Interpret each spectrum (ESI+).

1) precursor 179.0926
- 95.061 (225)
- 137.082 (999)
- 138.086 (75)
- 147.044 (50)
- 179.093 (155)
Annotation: Composition C8H11N4O+; not identified further. RT 8 s.
Assigned peaks: 95.061: C5H7N2+ loss of C3H4N2O | 137.082: C6H9N4+ loss of C2H2O | 179.093: precursor

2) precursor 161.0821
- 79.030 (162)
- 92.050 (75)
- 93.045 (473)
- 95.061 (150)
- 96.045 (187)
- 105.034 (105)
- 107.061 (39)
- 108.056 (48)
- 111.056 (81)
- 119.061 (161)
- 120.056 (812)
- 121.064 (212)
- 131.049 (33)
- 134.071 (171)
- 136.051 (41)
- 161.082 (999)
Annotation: Composition C8H9N4+; not identified further. RT 9 s.
Assigned peaks: 79.030: C4H3N2+ loss of C4H6N2 | 92.050: C6H6N+ loss of C2H3N3 | 93.045: C5H5N2+ loss of C3H4N2 | 95.061: C5H7N2+ loss of C3H2N2 | 107.061: C6H7N2+ loss of C2H2N2 | 108.056: C5H6N3+ loss of C3H3N | 119.061: C7H7N2+ loss of CH2N2 | 120.056: C6H6N3+ loss of C2H3N | 121.064: C6H7N3+• | 134.071: C7H8N3+ loss of HCN | 161.082: precursor

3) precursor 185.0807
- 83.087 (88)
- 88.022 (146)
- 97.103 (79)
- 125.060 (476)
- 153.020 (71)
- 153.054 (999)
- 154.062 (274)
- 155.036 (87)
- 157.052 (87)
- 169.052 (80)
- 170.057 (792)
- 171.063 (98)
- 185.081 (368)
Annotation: Ion C9H13O4+, likely [M+H]+ of C9H12O4; structure open. Class: Phenols. RT 12 s.
Assigned peaks: 125.060: C7H9O2+ loss of C2H4O2 | 153.054: C8H9O3+ loss of CH4O | 154.062: C8H10O3+• | 170.057: C8H10O4+• | 185.081: precursor

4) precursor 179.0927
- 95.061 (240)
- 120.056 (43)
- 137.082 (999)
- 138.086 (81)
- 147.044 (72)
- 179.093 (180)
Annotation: Best ion formula, uncertain: C8H11N4O+. RT 13 s.
Assigned peaks: 95.061: C5H7N2+ loss of C3H4N2O | 120.056: C6H6N3+ loss of C2H5NO | 137.082: C6H9N4+ loss of C2H2O | 179.093: precursor

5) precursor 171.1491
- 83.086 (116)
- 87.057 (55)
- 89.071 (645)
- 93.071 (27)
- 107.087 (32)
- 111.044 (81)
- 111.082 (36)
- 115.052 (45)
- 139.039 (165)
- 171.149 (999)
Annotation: Ion C9H19N2O+, likely [M+H]+ of C9H18N2O; structure open. RT 14 s.
Assigned peaks: 83.086: C6H11+ loss of C3H8N2O | 89.071: C3H9N2O+ loss of C6H10 | 171.149: precursor
Structure candidates for C9H18N2O [M+H]+, most likely first: 3-Cyclohexyl-1,1-dimethylurea, CN(C)C(=O)NC1CCCCC1: 25% | 1-Cyclohexyl-3-ethylurea, CCNC(=O)NC1CCCCC1: 5% | none of these: 70%

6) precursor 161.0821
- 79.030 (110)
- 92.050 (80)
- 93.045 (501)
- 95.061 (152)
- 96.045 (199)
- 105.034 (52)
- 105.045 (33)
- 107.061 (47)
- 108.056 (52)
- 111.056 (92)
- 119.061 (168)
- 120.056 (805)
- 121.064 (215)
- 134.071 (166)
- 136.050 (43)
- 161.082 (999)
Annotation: Composition C8H9N4+; not identified further. RT 14 s.
Assigned peaks: 79.030: C4H3N2+ loss of C4H6N2 | 92.050: C6H6N+ loss of C2H3N3 | 93.045: C5H5N2+ loss of C3H4N2 | 95.061: C5H7N2+ loss of C3H2N2 | 105.045: C6H5N2+ loss of C2H4N2 | 107.061: C6H7N2+ loss of C2H2N2 | 108.056: C5H6N3+ loss of C3H3N | 119.061: C7H7N2+ loss of CH2N2 | 120.056: C6H6N3+ loss of C2H3N | 121.064: C6H7N3+• | 134.071: C7H8N3+ loss of HCN | 161.082: precursor

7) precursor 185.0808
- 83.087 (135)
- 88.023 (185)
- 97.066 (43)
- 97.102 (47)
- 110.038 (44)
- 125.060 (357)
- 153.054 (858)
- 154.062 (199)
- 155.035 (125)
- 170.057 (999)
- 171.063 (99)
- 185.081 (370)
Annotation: Ion C9H13O4+, likely [M+H]+ of C9H12O4; structure open. Class: Phenols. RT 17 s.
Assigned peaks: 97.102: C7H13+ loss of C2O4 | 125.060: C7H9O2+ loss of C2H4O2 | 153.054: C8H9O3+ loss of CH4O | 154.062: C8H10O3+• | 170.057: C8H10O4+• | 185.081: precursor

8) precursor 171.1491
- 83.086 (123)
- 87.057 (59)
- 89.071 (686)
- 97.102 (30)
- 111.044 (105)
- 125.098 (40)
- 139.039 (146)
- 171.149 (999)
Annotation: Ion C9H19N2O+, likely [M+H]+ of C9H18N2O; structure open. RT 19 s.
Assigned peaks: 83.086: C6H11+ loss of C3H8N2O | 89.071: C3H9N2O+ loss of C6H10 | 97.102: C7H13+ loss of C2H6N2O | 171.149: precursor
Structure candidates for C9H18N2O [M+H]+, most likely first: 3-Cyclohexyl-1,1-dimethylurea, CN(C)C(=O)NC1CCCCC1: 25% | 1-Cyclohexyl-3-ethylurea, CCNC(=O)NC1CCCCC1: 5% | none of these: 70%

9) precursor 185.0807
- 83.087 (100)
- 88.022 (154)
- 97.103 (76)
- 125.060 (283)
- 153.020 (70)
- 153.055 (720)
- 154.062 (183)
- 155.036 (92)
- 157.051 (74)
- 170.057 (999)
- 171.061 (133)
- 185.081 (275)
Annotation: Ion C9H13O4+, likely [M+H]+ of C9H12O4; structure open. RT 22 s.
Assigned peaks: 125.060: C7H9O2+ loss of C2H4O2 | 153.055: C8H9O3+ loss of CH4O | 154.062: C8H10O3+• | 170.057: C8H10O4+• | 185.081: precursor

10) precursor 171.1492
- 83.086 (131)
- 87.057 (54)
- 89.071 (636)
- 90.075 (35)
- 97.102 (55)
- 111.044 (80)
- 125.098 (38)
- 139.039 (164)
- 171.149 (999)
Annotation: Ion C9H19N2O+, likely [M+H]+ of C9H18N2O; structure open. RT 24 s.
Assigned peaks: 83.086: C6H11+ loss of C3H8N2O | 89.071: C3H9N2O+ loss of C6H10 | 171.149: precursor
Structure candidates for C9H18N2O [M+H]+, most likely first: 3-Cyclohexyl-1,1-dimethylurea, CN(C)C(=O)NC1CCCCC1: 25% | 1-Cyclohexyl-3-ethylurea, CCNC(=O)NC1CCCCC1: 5% | none of these: 70%

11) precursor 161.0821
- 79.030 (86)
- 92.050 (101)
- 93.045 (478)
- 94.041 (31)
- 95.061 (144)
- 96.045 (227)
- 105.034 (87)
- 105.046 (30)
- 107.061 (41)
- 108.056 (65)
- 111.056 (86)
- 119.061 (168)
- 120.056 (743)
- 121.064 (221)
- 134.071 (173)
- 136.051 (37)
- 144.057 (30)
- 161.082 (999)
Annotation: Composition C8H9N4+; not identified further. RT 25 s.
Assigned peaks: 79.030: C4H3N2+ loss of C4H6N2 | 92.050: C6H6N+ loss of C2H3N3 | 93.045: C5H5N2+ loss of C3H4N2 | 95.061: C5H7N2+ loss of C3H2N2 | 107.061: C6H7N2+ loss of C2H2N2 | 108.056: C5H6N3+ loss of C3H3N | 119.061: C7H7N2+ loss of CH2N2 | 120.056: C6H6N3+ loss of C2H3N | 121.064: C6H7N3+• | 134.071: C7H8N3+ loss of HCN | 161.082: precursor

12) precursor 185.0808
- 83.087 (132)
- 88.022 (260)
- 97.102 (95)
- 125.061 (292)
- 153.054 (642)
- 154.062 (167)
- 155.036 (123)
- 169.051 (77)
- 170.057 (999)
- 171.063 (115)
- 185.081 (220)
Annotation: Ion C9H13O4+, likely [M+H]+ of C9H12O4; structure open. RT 28 s.
Assigned peaks: 153.054: C8H9O3+ loss of CH4O | 154.062: C8H10O3+• | 170.057: C8H10O4+• | 185.081: precursor

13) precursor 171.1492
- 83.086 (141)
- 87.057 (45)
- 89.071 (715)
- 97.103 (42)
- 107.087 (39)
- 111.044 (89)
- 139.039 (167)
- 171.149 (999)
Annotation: Ion C9H19N2O+, likely [M+H]+ of C9H18N2O; structure open. RT 30 s.
Assigned peaks: 83.086: C6H11+ loss of C3H8N2O | 89.071: C3H9N2O+ loss of C6H10 | 171.149: precursor
Structure candidates for C9H18N2O [M+H]+, most likely first: 3-Cyclohexyl-1,1-dimethylurea, CN(C)C(=O)NC1CCCCC1: 25% | 1-Cyclohexyl-3-ethylurea, CCNC(=O)NC1CCCCC1: 5% | none of these: 70%

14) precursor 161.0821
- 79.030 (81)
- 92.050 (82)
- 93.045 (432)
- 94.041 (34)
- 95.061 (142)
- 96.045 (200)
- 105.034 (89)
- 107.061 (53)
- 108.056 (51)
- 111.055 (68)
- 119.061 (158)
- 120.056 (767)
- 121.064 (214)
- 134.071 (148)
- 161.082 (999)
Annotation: Composition C8H9N4+; not identified further. RT 30 s.
Assigned peaks: 79.030: C4H3N2+ loss of C4H6N2 | 92.050: C6H6N+ loss of C2H3N3 | 93.045: C5H5N2+ loss of C3H4N2 | 95.061: C5H7N2+ loss of C3H2N2 | 107.061: C6H7N2+ loss of C2H2N2 | 108.056: C5H6N3+ loss of C3H3N | 119.061: C7H7N2+ loss of CH2N2 | 120.056: C6H6N3+ loss of C2H3N | 121.064: C6H7N3+• | 134.071: C7H8N3+ loss of HCN | 161.082: precursor

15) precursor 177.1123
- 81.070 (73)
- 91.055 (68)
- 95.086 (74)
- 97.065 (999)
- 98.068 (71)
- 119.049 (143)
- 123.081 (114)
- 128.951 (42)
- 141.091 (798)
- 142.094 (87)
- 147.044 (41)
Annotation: Ion C8H17O4+, likely [M+H]+ of C8H16O4; structure open. RT 38 s.
Assigned peaks: 81.070: C6H9+ loss of C2H8O4 | 91.055: C7H7+ loss of CH10O4 | 95.086: C7H11+ loss of CH6O4 | 97.065: C6H9O+ loss of C2H8O3 | 123.081: C8H11O+ loss of 3 H2O | 141.091: C8H13O2+ loss of 2 H2O
Structure candidates for C8H16O4 [M+H]+, most likely first: CC(O)C1(O)CCC(O)OC1C (in silico): 18% | 2,3-Dihydropyrenophorolic acid, CC(O)CCC(O)CCC(=O)O: 4% | none of these: 78%

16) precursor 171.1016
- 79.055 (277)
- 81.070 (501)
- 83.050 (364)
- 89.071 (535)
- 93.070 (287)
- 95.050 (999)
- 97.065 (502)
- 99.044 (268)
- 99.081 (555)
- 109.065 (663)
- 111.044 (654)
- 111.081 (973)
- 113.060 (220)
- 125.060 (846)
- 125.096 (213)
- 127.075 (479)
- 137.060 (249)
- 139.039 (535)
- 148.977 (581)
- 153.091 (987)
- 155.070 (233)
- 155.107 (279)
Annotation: Composition C9H15O3+; not identified further. RT 40 s.
Assigned peaks: 79.055: C6H7+ loss of C3H8O3 | 81.070: C6H9+ loss of C3H6O3 | 83.050: C5H7O+ loss of C4H8O2 | 93.070: C7H9+ loss of C2H6O3 | 95.050: C6H7O+ loss of C3H8O2 | 97.065: C6H9O+ loss of C3H6O2 | 99.044: C5H7O2+ loss of C4H8O | 99.081: C6H11O+ loss of C3H4O2 | 109.065: C7H9O+ loss of C2H6O2 | 111.044: C6H7O2+ loss of C3H8O | 111.081: C7H11O+ loss of C2H4O2 | 113.060: C6H9O2+ loss of C3H6O | 125.060: C7H9O2+ loss of C2H6O | 125.096: C8H13O+ loss of CH2O2 | 127.075: C7H11O2+ loss of C2H4O | 137.060: C8H9O2+ loss of CH6O | 153.091: C9H13O2+ loss of H2O | 155.070: C8H11O3+ loss of CH4

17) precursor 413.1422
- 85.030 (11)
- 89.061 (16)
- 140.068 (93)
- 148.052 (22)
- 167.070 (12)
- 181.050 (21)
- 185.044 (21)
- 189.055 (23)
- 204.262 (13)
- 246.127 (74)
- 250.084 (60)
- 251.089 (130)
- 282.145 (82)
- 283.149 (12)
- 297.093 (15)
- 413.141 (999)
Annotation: Ion C17H26NaO10+, likely [M+Na]+ of C17H26O10; structure open. RT 40 s.
Assigned peaks: 89.061: C4H9O2+ | 148.052: C9H8O2+• | 167.070: C9H11O3+ | 181.050: C9H9O4+ | 185.044: C8H9O5+ | 189.055: C11H9O3+ | 251.089: C11H16NaO5+ | 282.145: C15H22O5+• | 297.093: C12H18NaO7+ | 413.141: precursor
Structure candidates for C17H26O10 [M+Na]+, most likely first: COc1cc(CC(O)CO)cc(OC)c1OC1OC(CO)C(O)C(O)C1O: 50% | none of these: 50%

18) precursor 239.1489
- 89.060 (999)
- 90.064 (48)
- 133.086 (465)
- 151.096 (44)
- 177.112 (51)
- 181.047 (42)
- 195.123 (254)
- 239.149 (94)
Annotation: Composition C10H23O6+; not identified further. Possibly formed in the source. RT 42 s.
Assigned peaks: 89.060: C4H9O2+ | 133.086: C6H13O3+ | 151.096: C6H15O4+ loss of C4H8O2 | 177.112: C8H17O4+ loss of C2H6O2 | 195.123: C8H19O5+ loss of C2H4O | 239.149: precursor

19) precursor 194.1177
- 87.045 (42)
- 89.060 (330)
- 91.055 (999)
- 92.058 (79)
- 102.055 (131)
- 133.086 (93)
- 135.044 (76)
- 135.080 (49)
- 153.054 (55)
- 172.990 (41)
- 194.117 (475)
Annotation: Composition C11H16NO2+; not identified further. RT 43 s.
Assigned peaks: 87.045: C4H7O2+ | 91.055: C7H7+ | 102.055: C4H8NO2+ loss of C7H8 | 135.044: C8H7O2+ loss of C3H9N | 135.080: C9H11O+ loss of C2H5NO | 194.117: precursor
Structure candidates, most likely first: benzyl-(carboxymethyl)-dimethylazanium, C[N+](C)(CC(=O)O)Cc1ccccc1 as [M]+: 26% | 1-benzylpyrrolidine-3,4-diol, OC1CN(Cc2ccccc2)CC1O as [M+H]+: 5% | none of these: 69%

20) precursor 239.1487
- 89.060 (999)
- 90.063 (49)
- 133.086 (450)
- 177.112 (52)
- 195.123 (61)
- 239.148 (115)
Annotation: Composition C10H23O6+; not identified further. Possibly formed in the source. RT 48 s.
Assigned peaks: 89.060: C4H9O2+ | 133.086: C6H13O3+ | 177.112: C8H17O4+ loss of C2H6O2 | 195.123: C8H19O5+ loss of C2H4O | 239.148: precursor

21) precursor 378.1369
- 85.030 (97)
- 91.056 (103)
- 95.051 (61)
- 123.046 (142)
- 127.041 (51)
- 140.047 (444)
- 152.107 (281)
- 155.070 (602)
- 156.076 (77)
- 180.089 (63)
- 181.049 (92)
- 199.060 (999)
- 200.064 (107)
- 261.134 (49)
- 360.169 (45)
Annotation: Composition C15H24NO10+; not identified further. Class: Tannins. RT 51 s.
Assigned peaks: 140.047: C7H8O3+• | 152.107: C9H14NO+ | 155.070: C8H11O3+ | 181.049: C9H9O4+ | 199.060: C9H11O5+ | 261.134: C12H21O6+

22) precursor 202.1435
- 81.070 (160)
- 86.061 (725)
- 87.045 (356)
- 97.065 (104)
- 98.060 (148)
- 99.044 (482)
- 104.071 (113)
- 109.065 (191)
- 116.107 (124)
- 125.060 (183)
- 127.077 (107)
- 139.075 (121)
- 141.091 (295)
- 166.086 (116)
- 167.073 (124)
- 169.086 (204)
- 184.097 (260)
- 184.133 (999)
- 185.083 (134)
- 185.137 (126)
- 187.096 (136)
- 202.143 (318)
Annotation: Ion C10H20NO3+, likely [M+H]+ of C10H19NO3; structure open. RT 52 s.
Assigned peaks: 81.070: C6H9+ | 86.061: C4H8NO+ | 87.045: C4H7O2+ | 97.065: C6H9O+ | 98.060: C5H8NO+ | 99.044: C5H7O2+ | 104.071: C4H10NO2+ loss of C6H10O | 109.065: C7H9O+ loss of C3H11NO2 | 116.107: C6H14NO+ loss of C4H6O2 | 125.060: C7H9O2+ loss of C3H11NO | 139.075: C8H11O2+ loss of C2H9NO | 141.091: C8H13O2+ loss of C2H7NO | 184.133: C10H18NO2+ loss of H2O | 202.143: precursor

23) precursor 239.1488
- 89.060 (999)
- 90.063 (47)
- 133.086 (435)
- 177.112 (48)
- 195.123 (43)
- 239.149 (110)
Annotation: Composition C10H23O6+; not identified further. Possibly formed in the source. RT 53 s.
Assigned peaks: 89.060: C4H9O2+ | 133.086: C6H13O3+ | 177.112: C8H17O4+ loss of C2H6O2 | 195.123: C8H19O5+ loss of C2H4O | 239.149: precursor

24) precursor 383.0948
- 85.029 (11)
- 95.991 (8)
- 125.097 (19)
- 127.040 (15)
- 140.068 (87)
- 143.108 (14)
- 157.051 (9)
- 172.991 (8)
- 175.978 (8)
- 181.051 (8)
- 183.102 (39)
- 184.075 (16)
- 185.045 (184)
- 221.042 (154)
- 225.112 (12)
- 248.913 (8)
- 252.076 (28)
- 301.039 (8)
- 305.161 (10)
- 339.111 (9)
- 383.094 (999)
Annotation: Ion C15H20NaO10+, likely [M+Na]+ of C15H20O10; structure open. RT 56 s.
Assigned peaks: 85.029: C4H5O2+ | 157.051: C7H9O4+ | 183.102: C10H15O3+ | 185.045: C8H9O5+ | 221.042: C9H10NaO5+ | 225.112: C12H17O4+ | 383.094: precursor
Structure candidates for C15H20O10 [M+Na]+, most likely first: Glucosyringic acid, COc1cc(C(=O)O)cc(OC)c1OC1OC(CO)C(O)C(O)C1O: 6% | Benzoic acid + 1O, 2MeO, O-Hex, COc1cc(C(=O)OC2OC(CO)C(O)C(O)C2O)cc(OC)c1O: 6% | none of these: 88%

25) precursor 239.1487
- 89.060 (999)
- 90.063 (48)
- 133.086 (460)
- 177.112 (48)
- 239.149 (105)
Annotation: Composition C10H23O6+; not identified further. Possibly formed in the source. RT 59 s.
Assigned peaks: 89.060: C4H9O2+ | 133.086: C6H13O3+ | 177.112: C8H17O4+ loss of C2H6O2 | 239.149: precursor

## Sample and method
Listed for the study as a whole: Homo sapiens, environmental samples
MS platform: Orbitrap (Q-Exactive)
Preparation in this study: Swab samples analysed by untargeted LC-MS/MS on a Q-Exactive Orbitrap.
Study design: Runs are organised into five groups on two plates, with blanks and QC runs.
Material: swab
